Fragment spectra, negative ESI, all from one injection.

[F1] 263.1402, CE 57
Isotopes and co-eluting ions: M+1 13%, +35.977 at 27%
91.0543 = 3 C7H7- from *Cc1ccccc1 / 115.0868 = 42 C5H11N2O- from *NC(=O)C(N)C(C)C / 139.1214 = 1 / 147.0445 = 9 C9H7O2- from *C(Cc1ccccc1)C(=O)O / 164.0711 = 5 C9H10NO2- from *NC(Cc1ccccc1)C(=O)O
219.1502 = 2 C13H19N2O- (CO2 lost) / 227.1005 = 1 / 263.1404 = 100 precursor
-> C14H20N2O3, seen as [M-H]-. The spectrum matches Valylphenylalanine, CC(C)C(N)C(=O)NC(Cc1ccccc1)C(=O)O (MSI level 2). Observed at 132 s.

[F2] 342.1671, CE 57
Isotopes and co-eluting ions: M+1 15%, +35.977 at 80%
67.0181 = 3 / 74.0238 = 28 C2H4NO2- / 82.0291 = 14 C4H4NO- / 100.0760 = 3 / 112.0273 = 4
118.0498 = 4 / 126.0911 = 5 C7H12NO- / 127.0504 = 32 C5H7N2O2- / 136.1120 = 4 / 141.0661 = 17 C6H9N2O2-
141.1011 = 4 / 143.1181 = 7 C7H15N2O- / 153.1025 = 8 C8H13N2O- / 179.1183 = 8 C10H15N2O- / 180.1021 = 10 C10H14NO2-
197.1289 = 6 C10H17N2O2- / 223.1086 = 22 C11H15N2O3- / 236.1406 = 4 / 241.1183 = 8 C11H17N2O4- / 254.1505 = 8
298.1410 = 100 C13H20N3O5- (C2H4O lost) / 342.1670 = 53 precursor
-> Likely formula C15H25N3O6 ([M-H]-, ion C15H24N3O6-). Observed at 133 s.
Possible structures for C15H25N3O6 [M-H]- (probability): CC(C)CC(NC(=O)C1CCC(=O)N1)C(=O)NC(C(=O)O)C(C)O (in silico) 0.06 | CCC(C)C(NC(=O)C1CCC(=O)N1)C(=O)NC(C(=O)O)C(C)O (in silico) 0.05 | something else 0.89

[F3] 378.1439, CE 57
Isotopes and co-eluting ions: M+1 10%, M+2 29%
74.0238 = 31 C2H4NO2- / 81.9124 = 19 / 141.0662 = 17 C6H9N2O2- / 180.1024 = 15 C10H14NO2- / 200.9845 = 15
223.1098 = 23 C10H20ClO3- / 298.1408 = 28 / 303.1302 = 16 / 317.1078 = 16 / 342.1679 = 100 C15H24N3O6- (HCl lost)
-> Likely formula C15H25N3O6 ([M+Cl]-, ion C15H25ClN3O6-). Another ion of the same compound would help confirm this. Observed at 133 s.

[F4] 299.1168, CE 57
62.0069 = 22 / 67.0292 = 29 C3H3N2- / 70.0288 = 41 C3H4NO- / 74.0237 = 54 C2H4NO2- / 82.0286 = 32 C4H4NO-
112.0403 = 29 C5H6NO2- / 113.0349 = 57 C4H5N2O2- / 115.0871 = 21 C5H11N2O- / 125.0441 = 23 / 130.0868 = 55 C6H12NO2-
131.0897 = 54 / 141.0668 = 48 C6H9N2O2- / 143.1188 = 34 C7H15N2O- / 144.1219 = 49 / 167.0458 = 33
168.0484 = 46 / 193.0726 = 96 C7H14ClN2O2- / 224.1115 = 50 / 239.2373 = 29 / 255.1546 = 83
263.1397 = 100 C14H19N2O3- (HCl lost) / 299.1144 = 64 precursor
-> [M+Cl]- of C14H20N2O3: Valylphenylalanine, CC(C)C(N)C(=O)NC(Cc1ccccc1)C(=O)O, or an isomer much like it. Likely class: Carboxylic acids and derivatives. Another ion of the same compound would help confirm this. Observed at 134 s.

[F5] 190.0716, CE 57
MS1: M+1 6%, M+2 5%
55.0180 = 16 C3H3O- / 68.0494 = 7 C4H6N- / 71.0126 = 10 C3H3O2- / 72.0082 = 100 C2H2NO2- / 73.0283 = 11 C3H5O2-
87.0441 = 10 C4H7O2- / 96.0444 = 6 C5H6NO- (C2H6O4 lost) / 100.0396 = 26 C4H6NO2- (C3H6O3 lost) / 114.0554 = 41 C5H8NO2- (C2H4O3 lost) / 126.0191 = 4
128.0345 = 39 C5H6NO3- (C2H6O2 lost) / 158.0449 = 13 C6H8NO4- (CH4O lost) / 190.0709 = 12 precursor
-> Likely formula C7H13NO5 ([M-H]-, ion C7H12NO5-). Likely class: Carboxylic acids and derivatives. Observed at 134 s.
Possible structures for C7H13NO5 [M-H]- (probability): COC(=O)C(C)NC(CO)C(=O)O (in silico) 0.07 | COC(=O)C(CO)NC(C)C(=O)O (in silico) 0.03 | something else 0.90

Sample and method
MS platform: Thermo Q Exactive HF hybrid Orbitrap
Preparation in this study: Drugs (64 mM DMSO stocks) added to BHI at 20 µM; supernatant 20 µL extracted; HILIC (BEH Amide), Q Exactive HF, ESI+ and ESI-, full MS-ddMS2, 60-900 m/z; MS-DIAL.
Medium: Brain Heart Infusion
Treatment: Clotrimazole
Dose: 20 µM
Run type: medium control
Material: bacterial growth medium
Dataset: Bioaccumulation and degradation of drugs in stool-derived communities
